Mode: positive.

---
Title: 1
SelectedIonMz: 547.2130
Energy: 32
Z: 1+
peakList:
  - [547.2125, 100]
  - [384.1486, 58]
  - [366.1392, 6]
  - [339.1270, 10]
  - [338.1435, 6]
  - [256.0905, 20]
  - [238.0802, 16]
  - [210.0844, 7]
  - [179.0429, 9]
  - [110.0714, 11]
Likely formula C22H32N6O9 ([M+Na]+, ion C22H32N6NaO9+). Another ion of the same compound would help confirm this. (p = 0.92). Retention 3.7 min.
Annotated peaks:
547.2125 = C22H32N6NaO9+ (precursor)
384.1486 = C13H23N5NaO7+
366.1392 = C13H21N5NaO6+
256.0905 = C8H15N3NaO5+
238.0802 = C8H13N3NaO4+
179.0429 = C6H8N2NaO3+
110.0714 = C5H8N3+

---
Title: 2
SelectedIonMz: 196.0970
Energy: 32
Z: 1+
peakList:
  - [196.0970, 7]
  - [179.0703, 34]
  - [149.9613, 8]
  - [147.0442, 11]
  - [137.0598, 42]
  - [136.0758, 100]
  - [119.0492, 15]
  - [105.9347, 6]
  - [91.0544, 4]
Putatively Tyrosine methyl ester (C10H13NO3, [M+H]+): C(=O)(OC)C(N)Cc1ccc(O)cc1 A positional isomer or stereoisomer could give the same spectrum. Compound class: Organic acids and derivatives > Carboxylic acids and derivatives. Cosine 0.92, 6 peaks. Retention 3.9 min.
Annotated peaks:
196.0970 = C10H14NO3+ (precursor)
179.0703 = C10H11O3+ (loss of NH3)
147.0442 = C9H7O2+ (loss of CH7NO)
137.0598 = C8H9O2+ (loss of C2H5NO)
136.0758 = C8H10NO+ tyrosine immonium
119.0492 = C8H7O+ (loss of C2H7NO2)
91.0544 = C7H7+ benzyl/tropylium

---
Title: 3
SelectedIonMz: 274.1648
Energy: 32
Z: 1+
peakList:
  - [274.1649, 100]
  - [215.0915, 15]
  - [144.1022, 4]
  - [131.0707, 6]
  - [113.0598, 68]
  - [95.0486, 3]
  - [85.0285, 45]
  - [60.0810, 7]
[M+H]+ of CAR 6:1;O, C13H23NO5 (rule-based lipid annotation). Only the carbons, unsaturation and extra oxygens of the chain are known. Retention 3.8 min.
Annotated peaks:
274.1649 = C13H24NO5+ (precursor)
215.0915 = C10H15O5+ (loss of C3H9N)
144.1022 = C7H14NO2+
131.0707 = C6H11O3+
113.0598 = C6H9O2+
95.0486 = C6H7O+
85.0285 = C4H5O2+
60.0810 = C3H10N+

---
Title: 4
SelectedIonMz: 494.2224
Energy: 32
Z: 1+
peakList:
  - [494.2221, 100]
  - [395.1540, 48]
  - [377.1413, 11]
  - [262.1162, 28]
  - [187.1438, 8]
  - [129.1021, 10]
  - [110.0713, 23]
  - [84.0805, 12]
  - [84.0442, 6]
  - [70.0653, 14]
Likely formula C20H33N5O8 ([M+Na]+, ion C20H33N5NaO8+). (p = 0.99). Retention 3.9 min.
Candidates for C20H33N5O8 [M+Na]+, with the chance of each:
CC(C)C(NC(=O)C(CC(=O)O)NC(=O)C(CCCCN)NC(=O)C1CCC(=O)N1)C(=O)O (in silico) (13%)
something else (87%)
Annotated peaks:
494.2221 = C20H33N5NaO8+ (precursor)
395.1540 = C15H24N4NaO7+ (loss of C5H9NO)
262.1162 = C11H17N3NaO3+
187.1438 = C9H19N2O2+
129.1021 = C6H13N2O+
110.0713 = C5H8N3+
84.0805 = C5H10N+
84.0442 = C4H6NO+
70.0653 = C4H8N+

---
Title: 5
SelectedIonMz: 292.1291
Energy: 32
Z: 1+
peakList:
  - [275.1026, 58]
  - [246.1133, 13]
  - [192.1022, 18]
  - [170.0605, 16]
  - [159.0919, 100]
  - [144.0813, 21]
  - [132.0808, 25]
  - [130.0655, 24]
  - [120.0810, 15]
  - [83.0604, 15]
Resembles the [M+H]+ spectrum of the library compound (CC(C)(NC(=O)C(N)Cc1c[nH]c2ccccc12)C(=O)O, m/z 290.1499); the precursor differs by +O -CH2. That gives C14H17N3O4 ([M+H]+). Treat the relationship as a lead only. Retention 3.7 min.
Annotated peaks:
275.1026 = C14H15N2O4+ (loss of NH3)
170.0605 = C11H8NO+
159.0919 = C10H11N2+
144.0813 = C10H10N+
132.0808 = C9H10N+
130.0655 = C9H8N+

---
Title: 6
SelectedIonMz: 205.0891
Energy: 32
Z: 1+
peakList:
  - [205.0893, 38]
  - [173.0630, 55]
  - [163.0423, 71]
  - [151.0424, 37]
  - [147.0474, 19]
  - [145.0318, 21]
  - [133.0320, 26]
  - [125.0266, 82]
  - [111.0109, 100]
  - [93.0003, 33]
The ion is best explained as C9H17O3S+. Retention 3.8 min.
Annotated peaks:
205.0893 = C9H17O3S+ (precursor)
173.0630 = C8H13O2S+ (loss of CH4O)
163.0423 = C6H11O3S+ (loss of C3H6)
151.0424 = C5H11O3S+ (loss of C4H6)
147.0474 = C6H11O2S+ (loss of C3H6O)
145.0318 = C6H9O2S+ (loss of C3H8O)
133.0320 = C5H9O2S+ (loss of C4H8O)
125.0266 = C3H9O3S+ (loss of C6H8)
111.0109 = C2H7O3S+ (loss of C7H10)
93.0003 = C2H5O2S+

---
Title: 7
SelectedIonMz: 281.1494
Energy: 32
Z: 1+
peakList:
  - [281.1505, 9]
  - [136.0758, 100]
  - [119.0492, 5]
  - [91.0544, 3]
C14H20N2O4, seen as [M+H]+. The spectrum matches Tyrosyl-Valine, Oc1ccc(CC(N)C(=O)NC(C(=O)O)C(C)C)cc1 (MSI level 2). Belongs to Organic acids and derivatives > Carboxylic acids and derivatives. Retention 3.9 min.
Annotated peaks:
281.1505 = C14H21N2O4+ (precursor)
136.0758 = C8H10NO+ tyrosine immonium
119.0492 = C8H7O+
91.0544 = C7H7+ benzyl/tropylium

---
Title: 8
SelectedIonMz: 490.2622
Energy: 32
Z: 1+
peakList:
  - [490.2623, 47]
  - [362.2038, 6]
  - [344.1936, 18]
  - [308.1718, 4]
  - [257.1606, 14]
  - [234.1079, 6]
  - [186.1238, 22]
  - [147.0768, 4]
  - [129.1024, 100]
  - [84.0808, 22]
Likely formula C19H35N7O8 ([M+H]+, ion C19H36N7O8+). Class: Polypeptides. (p = 0.99). Retention 3.6 min.
Annotated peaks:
490.2623 = C19H36N7O8+ (precursor)
362.2038 = C14H28N5O6+
344.1936 = C14H26N5O5+
257.1606 = C11H21N4O3+
234.1079 = C8H16N3O5+
186.1238 = C8H16N3O2+
147.0768 = C5H11N2O3+
129.1024 = C6H13N2O+
84.0808 = C5H10N+

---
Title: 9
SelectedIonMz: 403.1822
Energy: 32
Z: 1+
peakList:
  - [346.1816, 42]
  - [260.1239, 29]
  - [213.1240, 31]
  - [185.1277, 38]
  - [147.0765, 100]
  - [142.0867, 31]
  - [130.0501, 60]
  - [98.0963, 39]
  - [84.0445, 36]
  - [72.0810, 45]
Likely formula C16H26N4O8 ([M+H]+, ion C16H27N4O8+). (p = 0.92). Retention 3.8 min.
Annotated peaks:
260.1239 = C10H18N3O5+
213.1240 = C10H17N2O3+
185.1277 = C9H17N2O2+
147.0765 = C5H11N2O3+
142.0867 = C7H12NO2+
130.0501 = C5H8NO3+
98.0963 = C6H12N+
84.0445 = C4H6NO+
72.0810 = C4H10N+

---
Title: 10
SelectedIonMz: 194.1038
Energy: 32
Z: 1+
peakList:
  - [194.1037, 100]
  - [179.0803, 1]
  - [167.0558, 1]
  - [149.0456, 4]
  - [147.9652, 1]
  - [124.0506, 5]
Likely formula C8H11N5O ([M+H]+, ion C8H12N5O+). Class: Imidazopyrimidines. (p = 0.99). Retention 3.8 min.
Candidates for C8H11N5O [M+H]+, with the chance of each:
2-(dimethylamino)-3-methyl-7H-purin-6-one, CN(C)c1nc(=O)c2[nH]cnc2n1C (24%)
CN(C)c1nc(O)c2c(ncn2C)n1 (14%)
2-(dimethylamino)-9-methyl-1H-purin-6-one, CN(C)c1nc2c(ncn2C)c(=O)[nH]1 (10%)
something else (52%)
Annotated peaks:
194.1037 = C8H12N5O+ (precursor)
179.0803 = C7H9N5O+•
149.0456 = C6H5N4O+ (loss of C2H7N)
124.0506 = C5H6N3O+ (loss of C3H6N2)

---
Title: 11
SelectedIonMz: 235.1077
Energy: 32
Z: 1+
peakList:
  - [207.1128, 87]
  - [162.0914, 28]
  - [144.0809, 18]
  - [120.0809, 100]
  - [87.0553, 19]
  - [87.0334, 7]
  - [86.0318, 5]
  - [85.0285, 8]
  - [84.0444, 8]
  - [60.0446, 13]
Ion formula C12H15N2O3+; adduct and structure open. Class: Carboxylic acids and derivatives. May be an in-source fragment. (p = 1.00). Retention 3.7 min.
Annotated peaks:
207.1128 = C11H15N2O2+ (loss of CO)
162.0914 = C10H12NO+ (loss of C2H3NO2)
144.0809 = C10H10N+ (loss of C2H5NO3)
120.0809 = C8H10N+
87.0553 = C3H7N2O+
85.0285 = C4H5O2+
84.0444 = C4H6NO+
60.0446 = C2H6NO+

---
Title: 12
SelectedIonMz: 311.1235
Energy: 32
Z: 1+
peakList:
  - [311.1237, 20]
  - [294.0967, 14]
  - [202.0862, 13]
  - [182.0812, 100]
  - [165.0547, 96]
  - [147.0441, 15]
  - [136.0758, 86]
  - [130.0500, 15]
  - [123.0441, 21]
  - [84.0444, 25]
[M+H]+, C14H18N2O6, C(CC(N)C(=O)O)C(O)=NC(Cc1ccc(O)cc1)C(=O)O, Glutamyltyrosine [level 2]. (Organic acids and derivatives > Carboxylic acids and derivatives). Retention 3.8 min.
Annotated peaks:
311.1237 = C14H19N2O6+ (precursor)
294.0967 = C14H16NO6+ (loss of NH3)
202.0862 = C12H12NO2+
182.0812 = C9H12NO3+
165.0547 = C9H9O3+ (piece *C(Cc1ccc(O)cc1)C(=O)O)
147.0441 = C9H7O2+
136.0758 = C8H10NO+ tyrosine immonium
130.0500 = C5H8NO3+
123.0441 = C7H7O2+
84.0444 = C4H6NO+

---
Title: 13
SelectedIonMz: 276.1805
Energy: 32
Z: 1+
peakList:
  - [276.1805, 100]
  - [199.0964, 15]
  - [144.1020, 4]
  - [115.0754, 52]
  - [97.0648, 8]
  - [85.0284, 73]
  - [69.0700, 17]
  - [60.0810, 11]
Lipid: CAR 6:0;O (C13H25NO5, [M+H]+). Only the carbons, unsaturation and extra oxygens of the chain are known. Retention 3.6 min.
Annotated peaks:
276.1805 = C13H26NO5+ (precursor)
199.0964 = C10H15O4+ (loss of C3H11NO)
144.1020 = C7H14NO2+
115.0754 = C6H11O2+
97.0648 = C6H9O+
85.0284 = C4H5O2+
69.0700 = C5H9+
60.0810 = C3H10N+

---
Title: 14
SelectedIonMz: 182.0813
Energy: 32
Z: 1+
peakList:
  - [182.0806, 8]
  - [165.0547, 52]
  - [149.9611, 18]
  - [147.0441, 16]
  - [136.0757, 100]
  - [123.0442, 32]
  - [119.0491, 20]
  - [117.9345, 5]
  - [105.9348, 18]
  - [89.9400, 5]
[M+H]+ of Tyrosine (C9H11NO3); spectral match. C(N)(Cc1ccc(O)cc1)C(=O)O Regioisomers cannot be ruled out by MS2. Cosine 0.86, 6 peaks. Possibly an in-source product of scan 12. Retention 3.8 min.
Annotated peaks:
182.0806 = C9H12NO3+ (precursor)
165.0547 = C9H9O3+ (loss of NH3)
147.0441 = C9H7O2+ (loss of H2O + NH3)
136.0757 = C8H10NO+ (loss of CH2O2)
123.0442 = C7H7O2+ (loss of C2H5NO)
119.0491 = C8H7O+ (loss of CH5NO2)

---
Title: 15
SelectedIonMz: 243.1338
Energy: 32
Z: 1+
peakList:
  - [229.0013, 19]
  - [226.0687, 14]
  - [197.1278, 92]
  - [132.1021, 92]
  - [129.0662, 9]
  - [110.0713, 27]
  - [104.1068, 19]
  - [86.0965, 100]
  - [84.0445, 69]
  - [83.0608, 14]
Ion formula C11H19N2O4+; adduct and structure open. Class: Carboxylic acids and derivatives. (p = 1.00). Retention 3.7 min.
Annotated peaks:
197.1278 = C10H17N2O2+ (loss of CH2O2)
132.1021 = C6H14NO2+
129.0662 = C5H9N2O2+
104.1068 = C5H14NO+
86.0965 = C5H12N+
84.0445 = C4H6NO+
83.0608 = C4H7N2+

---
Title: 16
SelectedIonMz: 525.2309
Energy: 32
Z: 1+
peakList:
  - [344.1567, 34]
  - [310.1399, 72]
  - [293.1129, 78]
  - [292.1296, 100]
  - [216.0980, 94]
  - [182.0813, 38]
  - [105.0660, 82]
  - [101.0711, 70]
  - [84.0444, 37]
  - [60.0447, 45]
Likely formula C22H32N6O9 ([M+H]+, ion C22H33N6O9+). Class: Polypeptides. (p = 0.99). Retention 3.7 min.
Candidates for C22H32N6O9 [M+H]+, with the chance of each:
NC(=O)CCC(NC(=O)C(N)CO)C(=O)NC(CCC(N)=O)C(=O)NC(Cc1ccc(O)cc1)C(=O)O (in silico) (21%)
something else (79%)
Annotated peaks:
344.1567 = C13H22N5O6+
310.1399 = C14H20N3O5+
293.1129 = C14H17N2O5+
292.1296 = C14H18N3O4+
216.0980 = C8H14N3O4+
182.0813 = C9H12NO3+
105.0660 = C3H9N2O2+
101.0711 = C4H9N2O+
84.0444 = C4H6NO+
60.0447 = C2H6NO+

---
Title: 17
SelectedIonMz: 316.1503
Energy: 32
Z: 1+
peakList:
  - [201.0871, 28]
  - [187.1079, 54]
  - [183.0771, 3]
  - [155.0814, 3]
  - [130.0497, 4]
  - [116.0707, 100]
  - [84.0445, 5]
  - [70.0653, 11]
Likely formula C13H21N3O6 ([M+H]+, ion C13H22N3O6+). Class: Carboxylic acids and derivatives. (p = 1.00). Retention 3.6 min.
Candidates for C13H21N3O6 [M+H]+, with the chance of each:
CC(NC(=O)CCC(N)C(=O)O)C(=O)N1CCCC1C(=O)O (in silico) (21%)
Glu-Ala-Pro, CC(NC(=O)C(N)CCC(=O)O)C(=O)N1CCCC1C(=O)O (6%)
something else (73%)
Annotated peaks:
201.0871 = C8H13N2O4+
187.1079 = C8H15N2O3+
130.0497 = C5H8NO3+
116.0707 = C5H10NO2+
84.0445 = C4H6NO+
70.0653 = C4H8N+

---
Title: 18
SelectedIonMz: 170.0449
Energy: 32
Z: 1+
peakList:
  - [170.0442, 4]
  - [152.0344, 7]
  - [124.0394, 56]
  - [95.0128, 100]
N-(2-furoyl)glycine, O=C(O)CNC(=O)c1ccco1; C7H7NO4, [M+H]+. No standard was run. (p = 0.96). Retention 3.7 min.
Candidates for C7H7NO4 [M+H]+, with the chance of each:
N-(2-furoyl)glycine, O=C(O)CNC(=O)c1ccco1 (96%)
something else (4%)
Annotated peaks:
170.0442 = C7H8NO4+ (precursor)
152.0344 = C7H6NO3+ (loss of H2O)
124.0394 = C6H6NO2+ (loss of CH2O2)
95.0128 = C5H3O2+ (piece *C(=O)c1ccco1)

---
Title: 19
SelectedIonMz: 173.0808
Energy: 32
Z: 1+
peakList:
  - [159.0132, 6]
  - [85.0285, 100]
Ion formula C8H13O4+; adduct and structure open. May be an in-source fragment. (p = 0.94). Retention 3.7 min.
Annotated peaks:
85.0285 = C4H5O2+ (loss of C4H8O2)

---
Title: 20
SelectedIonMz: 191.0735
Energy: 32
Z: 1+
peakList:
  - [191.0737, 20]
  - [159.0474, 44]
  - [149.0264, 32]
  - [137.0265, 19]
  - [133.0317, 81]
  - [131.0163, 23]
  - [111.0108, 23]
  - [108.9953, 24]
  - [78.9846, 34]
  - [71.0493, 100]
The ion is best explained as C8H15O3S+. Retention 3.8 min.
Annotated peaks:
191.0737 = C8H15O3S+ (precursor)
159.0474 = C7H11O2S+ (loss of CH4O)
149.0264 = C5H9O3S+ (loss of C3H6)
137.0265 = C4H9O3S+ (loss of C4H6)
133.0317 = C5H9O2S+ (loss of C3H6O)
131.0163 = C5H7O2S+ (loss of C3H8O)
111.0108 = C2H7O3S+ (loss of C6H8)
108.9953 = C2H5O3S+ (loss of C6H10)
78.9846 = CH3O2S+
71.0493 = C4H7O+

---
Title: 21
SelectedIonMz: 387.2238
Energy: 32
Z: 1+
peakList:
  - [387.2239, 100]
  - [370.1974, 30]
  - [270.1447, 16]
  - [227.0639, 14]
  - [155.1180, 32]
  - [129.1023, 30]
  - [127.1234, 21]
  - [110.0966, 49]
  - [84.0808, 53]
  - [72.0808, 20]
Best ion formula, uncertain: C17H31N4O6+. (p = 0.83). Retention 3.7 min.
Annotated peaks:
387.2239 = C17H31N4O6+ (precursor)
370.1974 = C17H28N3O6+ (loss of NH3)
270.1447 = C12H20N3O4+
155.1180 = C8H15N2O+
129.1023 = C6H13N2O+
127.1234 = C7H15N2+
110.0966 = C7H12N+
84.0808 = C5H10N+
72.0808 = C4H10N+

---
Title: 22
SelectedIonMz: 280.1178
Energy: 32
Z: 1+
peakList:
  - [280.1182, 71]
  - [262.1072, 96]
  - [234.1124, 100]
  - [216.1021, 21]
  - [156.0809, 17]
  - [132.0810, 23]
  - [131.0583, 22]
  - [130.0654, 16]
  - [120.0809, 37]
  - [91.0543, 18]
Ion formula C14H18NO5+; adduct and structure open. Class: Carboxylic acids and derivatives. (p = 0.99). Retention 3.9 min.
Annotated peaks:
280.1182 = C14H18NO5+ (precursor)
262.1072 = C14H16NO4+ (loss of H2O)
234.1124 = C13H16NO3+ (loss of CH2O2)
216.1021 = C13H14NO2+ (loss of CH2O2 + H2O)
156.0809 = C11H10N+
132.0810 = C9H10N+
130.0654 = C9H8N+
120.0809 = C8H10N+
91.0543 = C7H7+

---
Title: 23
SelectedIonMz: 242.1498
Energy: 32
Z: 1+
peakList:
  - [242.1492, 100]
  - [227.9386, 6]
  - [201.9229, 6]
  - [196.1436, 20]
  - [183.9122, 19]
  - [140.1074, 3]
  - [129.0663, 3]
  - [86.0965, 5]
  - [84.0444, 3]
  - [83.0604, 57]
Ion formula C11H20N3O3+; adduct and structure open. Another ion of the same compound would help confirm this. (p = 0.98). Retention 3.7 min.
Annotated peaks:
242.1492 = C11H20N3O3+ (precursor)
140.1074 = C8H14NO+
129.0663 = C5H9N2O2+
86.0965 = C5H12N+
84.0444 = C4H6NO+
83.0604 = C4H7N2+

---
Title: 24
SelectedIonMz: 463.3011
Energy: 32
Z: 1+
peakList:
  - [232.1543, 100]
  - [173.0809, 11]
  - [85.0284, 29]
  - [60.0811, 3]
Ion formula C22H43N2O8+; adduct and structure open. (p = 0.97). Retention 3.7 min.
Annotated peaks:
232.1543 = C11H22NO4+
173.0809 = C8H13O4+
85.0284 = C4H5O2+

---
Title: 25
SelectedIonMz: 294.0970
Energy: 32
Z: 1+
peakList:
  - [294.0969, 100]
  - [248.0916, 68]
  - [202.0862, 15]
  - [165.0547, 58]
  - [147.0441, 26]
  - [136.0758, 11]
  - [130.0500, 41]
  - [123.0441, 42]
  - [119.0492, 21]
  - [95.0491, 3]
Level 3: related to the [M+H]+ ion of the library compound, O=C(O)C1CCCN1C(Cc1ccc(O)cc1)C(=O)O, with +O -H2 (+13.9793 Da). Formula C14H15NO6, [M+H]+. Probably CH2 oxidized to a carbonyl; the site is not known. The scaffold is a hypothesis. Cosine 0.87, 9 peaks. Retention 3.8 min.
Annotated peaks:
294.0969 = C14H16NO6+ (precursor)
248.0916 = C13H14NO4+ (loss of CH2O2)
202.0862 = C12H12NO2+ (loss of C2H4O4)
165.0547 = C9H9O3+
147.0441 = C9H7O2+
130.0500 = C5H8NO3+
123.0441 = C7H7O2+
119.0492 = C8H7O+

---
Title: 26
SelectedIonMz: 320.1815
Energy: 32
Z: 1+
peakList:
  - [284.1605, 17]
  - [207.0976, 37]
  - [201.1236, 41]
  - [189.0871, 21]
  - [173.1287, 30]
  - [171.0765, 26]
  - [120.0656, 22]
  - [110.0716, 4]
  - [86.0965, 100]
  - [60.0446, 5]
Likely formula C13H25N3O6 ([M+H]+, ion C13H26N3O6+). Class: Polypeptides. (p = 0.98). Retention 3.8 min.
Candidates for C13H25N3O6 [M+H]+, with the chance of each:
Leu-Ser-Thr, CC(C)CC(N)C(=O)NC(CO)C(=O)NC(C(=O)O)C(C)O (21%)
Ile-Ser-Thr, CCC(C)C(N)C(=O)NC(CO)C(=O)NC(C(=O)O)C(C)O (4%)
something else (75%)
Annotated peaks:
284.1605 = C13H22N3O4+ (loss of 2 H2O)
207.0976 = C7H15N2O5+
201.1236 = C9H17N2O3+
189.0871 = C7H13N2O4+
173.1287 = C8H17N2O2+
171.0765 = C7H11N2O3+
120.0656 = C4H10NO3+
110.0716 = C5H8N3+
86.0965 = C5H12N+
60.0446 = C2H6NO+

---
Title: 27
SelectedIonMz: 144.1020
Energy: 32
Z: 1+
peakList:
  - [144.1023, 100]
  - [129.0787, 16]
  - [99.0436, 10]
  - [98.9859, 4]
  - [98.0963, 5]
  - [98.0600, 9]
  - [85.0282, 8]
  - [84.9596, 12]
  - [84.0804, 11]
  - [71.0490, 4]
Ion formula C7H14NO2+; adduct and structure open. (p = 0.96). Retention 3.8 min.
Annotated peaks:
144.1023 = C7H14NO2+ (precursor)
99.0436 = C5H7O2+ (loss of C2H7N)
98.0963 = C6H12N+ (loss of CH2O2)
98.0600 = C5H8NO+ (loss of C2H6O)
85.0282 = C4H5O2+ (loss of C3H9N)
84.0804 = C5H10N+ (loss of C2H4O2)
71.0490 = C4H7O+ (loss of C3H7NO)

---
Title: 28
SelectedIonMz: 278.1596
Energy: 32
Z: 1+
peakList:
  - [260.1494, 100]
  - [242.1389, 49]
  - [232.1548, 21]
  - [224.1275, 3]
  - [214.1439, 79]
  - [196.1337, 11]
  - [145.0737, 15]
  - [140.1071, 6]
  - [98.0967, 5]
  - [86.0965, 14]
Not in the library, but it fragments like a known compound (CC(C)CC(NC(C=O)C(O)C(O)C(O)CO)C(=O)O) offset by -15.9949 = -O. That gives C12H23NO6 ([M+H]+). Probably one oxygen fewer (a deoxy form); the site is not known. Treat the relationship as a lead only. Retention 3.7 min.
Annotated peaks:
260.1494 = C12H22NO5+ (loss of H2O)
242.1389 = C12H20NO4+ (loss of 2 H2O)
232.1548 = C11H22NO4+ (loss of CH2O2)
224.1275 = C12H18NO3+ (loss of 3 H2O)
214.1439 = C11H20NO3+ (loss of CH2O2 + H2O)
196.1337 = C11H18NO2+ (loss of CH6O4)
140.1071 = C8H14NO+
86.0965 = C5H12N+

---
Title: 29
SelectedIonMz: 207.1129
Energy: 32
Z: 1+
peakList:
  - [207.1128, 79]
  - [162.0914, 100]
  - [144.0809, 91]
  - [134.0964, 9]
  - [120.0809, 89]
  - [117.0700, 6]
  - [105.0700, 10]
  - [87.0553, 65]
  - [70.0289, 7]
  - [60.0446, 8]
Ion formula C11H15N2O2+; adduct and structure open. May be an in-source fragment. (p = 0.99). Retention 3.7 min.
Annotated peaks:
207.1128 = C11H15N2O2+ (precursor)
162.0914 = C10H12NO+ (loss of CH3NO)
144.0809 = C10H10N+ (loss of CH5NO2)
134.0964 = C9H12N+ (loss of C2H3NO2)
120.0809 = C8H10N+ (loss of C3H5NO2)
117.0700 = C9H9+ (loss of C2H6N2O2)
105.0700 = C8H9+
87.0553 = C3H7N2O+
70.0289 = C3H4NO+
60.0446 = C2H6NO+

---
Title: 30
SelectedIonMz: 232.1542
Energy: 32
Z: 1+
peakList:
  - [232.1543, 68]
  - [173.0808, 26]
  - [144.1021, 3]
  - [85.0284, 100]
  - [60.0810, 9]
[M]+ of CAR 4:0, C11H22NO4; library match, given at the level the spectrum supports. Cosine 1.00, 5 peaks. Retention 3.8 min.
Annotated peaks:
232.1543 = C11H22NO4+ (precursor)
173.0808 = C8H13O4+ (loss of C3H9N)
144.1021 = C7H14NO2+ (loss of C4H8O2)
85.0284 = C4H5O2+
60.0810 = C3H10N+

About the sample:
Species: Homo sapiens
MS platform: Thermo Q Exactive HF-X Orbitrap
Preparation in this study: Seminal plasma (50 µL) extracted with methanol containing tryptophan-d5, dried, reconstituted in water-methanol; reversed-phase UPLC HSS T3 C18, Q Exactive HF-X Orbitrap.
Clinical group: low semen quality
Material: seminal plasma
Birth outcome: Not-live birth
Sample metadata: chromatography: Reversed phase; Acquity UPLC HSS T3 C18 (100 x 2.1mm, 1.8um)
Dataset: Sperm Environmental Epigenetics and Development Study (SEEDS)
